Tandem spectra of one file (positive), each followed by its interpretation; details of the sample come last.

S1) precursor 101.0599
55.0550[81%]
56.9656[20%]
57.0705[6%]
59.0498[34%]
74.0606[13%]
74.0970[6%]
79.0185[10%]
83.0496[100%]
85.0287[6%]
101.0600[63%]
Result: C5H9O2+; most likely C5H8O2 as [M+H]+. No structure assigned. It comes off at 387 s.
Peak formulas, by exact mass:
  55.0550 C4H7+ loss of CH2O2
  57.0705 C4H9+ loss of CO2
  59.0498 C3H7O+ loss of C2H2O
  83.0496 C5H7O+ loss of H2O
  85.0287 C4H5O2+ loss of CH4
  101.0600 C5H9O2+ (precursor)
Possible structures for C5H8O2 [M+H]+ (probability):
  Acetylacetone, CC(=O)CC(C)=O: 35%
  4-Oxopentanal, CC(=O)CCC=O: 10%
  Glutaraldehyde, O=CCCCC=O: 9%
  not listed: 46%

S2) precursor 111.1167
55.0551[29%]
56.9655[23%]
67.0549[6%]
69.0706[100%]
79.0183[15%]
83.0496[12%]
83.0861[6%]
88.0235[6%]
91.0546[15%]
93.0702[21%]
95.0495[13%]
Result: Ion formula C8H15+; adduct and structure open. It comes off at 385 s.
Peak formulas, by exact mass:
  55.0551 C4H7+ loss of C4H8
  67.0549 C5H7+ loss of C3H8
  69.0706 C5H9+ loss of C3H6
  83.0861 C6H11+ loss of C2H4

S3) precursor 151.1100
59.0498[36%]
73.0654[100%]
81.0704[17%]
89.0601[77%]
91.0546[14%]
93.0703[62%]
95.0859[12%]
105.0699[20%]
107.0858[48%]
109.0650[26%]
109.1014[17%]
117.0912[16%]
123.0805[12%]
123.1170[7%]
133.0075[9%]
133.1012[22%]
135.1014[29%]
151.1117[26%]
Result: Ion formula C10H15O+; adduct and structure open. It comes off at 389 s.
Peak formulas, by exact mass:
  59.0498 C3H7O+ loss of C7H8
  73.0654 C4H9O+ loss of C6H6
  81.0704 C6H9+ loss of C4H6O
  91.0546 C7H7+ loss of C3H8O
  93.0703 C7H9+ loss of C3H6O
  95.0859 C7H11+ loss of C3H4O
  105.0699 C8H9+ loss of C2H6O
  107.0858 C8H11+ loss of C2H4O
  109.0650 C7H9O+ loss of C3H6
  109.1014 C8H13+ loss of C2H2O
  123.0805 C8H11O+ loss of C2H4
  123.1170 C9H15+ loss of CO
  133.1012 C10H13+ loss of H2O
  151.1117 C10H15O+ (precursor)

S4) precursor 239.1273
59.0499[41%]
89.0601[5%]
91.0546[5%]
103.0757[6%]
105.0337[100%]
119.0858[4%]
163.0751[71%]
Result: C13H19O4+; most likely C13H18O4 as [M+H]+. No structure assigned. It comes off at 385 s.
Peak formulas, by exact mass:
  59.0499 C3H7O+
  89.0601 C4H9O2+
  91.0546 C7H7+
  103.0757 C5H11O2+
  105.0337 C7H5O+
  119.0858 C9H11+
  163.0751 C10H11O2+ loss of C3H8O2
Possible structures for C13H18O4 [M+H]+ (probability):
  2-[2-(2-methoxyethoxy)ethoxy]-1-phenylethanone, COCCOCCOCC(=O)c1ccccc1: 14%
  1-(2-hydroxypropoxy)propan-2-yl benzoate, CC(O)COCC(C)OC(=O)c1ccccc1: 9%
  not listed: 77%

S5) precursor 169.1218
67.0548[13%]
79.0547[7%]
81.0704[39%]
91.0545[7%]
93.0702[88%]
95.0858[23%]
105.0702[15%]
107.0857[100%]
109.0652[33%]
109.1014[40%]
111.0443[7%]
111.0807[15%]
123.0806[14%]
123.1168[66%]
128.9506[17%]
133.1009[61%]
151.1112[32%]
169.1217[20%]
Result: C10H17O2+; most likely C10H16O2 as [M+H]+. No structure assigned. It comes off at 379 s.
Peak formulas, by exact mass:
  67.0548 C5H7+
  79.0547 C6H7+ loss of C4H10O2
  81.0704 C6H9+ loss of C4H8O2
  91.0545 C7H7+ loss of C3H10O2
  93.0702 C7H9+ loss of C3H8O2
  95.0858 C7H11+ loss of C3H6O2
  105.0702 C8H9+ loss of C2H8O2
  107.0857 C8H11+ loss of C2H6O2
  109.0652 C7H9O+ loss of C3H8O
  109.1014 C8H13+ loss of C2H4O2
  111.0443 C6H7O2+ loss of C4H10
  111.0807 C7H11O+ loss of C3H6O
  123.0806 C8H11O+ loss of C2H6O
  123.1168 C9H15+ loss of CH2O2
  133.1009 C10H13+ loss of 2 H2O
  151.1112 C10H15O+ loss of H2O
  169.1217 C10H17O2+ (precursor)

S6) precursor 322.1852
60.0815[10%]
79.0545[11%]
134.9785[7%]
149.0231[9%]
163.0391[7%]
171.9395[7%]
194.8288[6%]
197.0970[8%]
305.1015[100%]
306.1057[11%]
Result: No confident match or formula. It comes off at 388 s.

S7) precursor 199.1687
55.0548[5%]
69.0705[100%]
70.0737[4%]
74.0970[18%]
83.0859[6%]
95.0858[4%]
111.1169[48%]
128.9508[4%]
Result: Ion formula C12H23O2+; adduct and structure open. It comes off at 384 s.
Peak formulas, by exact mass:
  55.0548 C4H7+
  69.0705 C5H9+
  83.0859 C6H11+
  95.0858 C7H11+
  111.1169 C8H15+ loss of C4H8O2

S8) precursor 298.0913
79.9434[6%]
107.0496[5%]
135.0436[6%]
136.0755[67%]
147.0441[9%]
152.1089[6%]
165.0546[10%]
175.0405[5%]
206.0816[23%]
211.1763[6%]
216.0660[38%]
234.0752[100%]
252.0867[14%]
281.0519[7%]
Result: C13H16NO7+; most likely C13H15NO7 as [M+H]+. No structure assigned. Class: Carboxylic acids and derivatives. It comes off at 381 s.
Peak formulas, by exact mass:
  107.0496 C7H7O+
  135.0436 C8H7O2+
  136.0755 C8H10NO+
  147.0441 C9H7O2+
  165.0546 C9H9O3+
  206.0816 C11H12NO3+ loss of C2H4O4
  216.0660 C12H10NO3+ loss of CH6O4
  234.0752 C12H12NO4+ loss of CH2O2 + H2O
  252.0867 C12H14NO5+ loss of CH2O2
Possible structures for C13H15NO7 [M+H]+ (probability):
  O=C(O)CC(O)C(=O)NC(Cc1ccc(O)cc1)C(=O)O: 21%
  O=C(CC(O)C(=O)O)NC(Cc1ccc(O)cc1)C(=O)O (in silico): 9%
  not listed: 70%

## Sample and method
Listed for the study as a whole: Bacteria, Fungi
Instrument: Q Exactive Plus
Setting: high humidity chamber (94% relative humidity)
Material: building material coupon swab
Dataset: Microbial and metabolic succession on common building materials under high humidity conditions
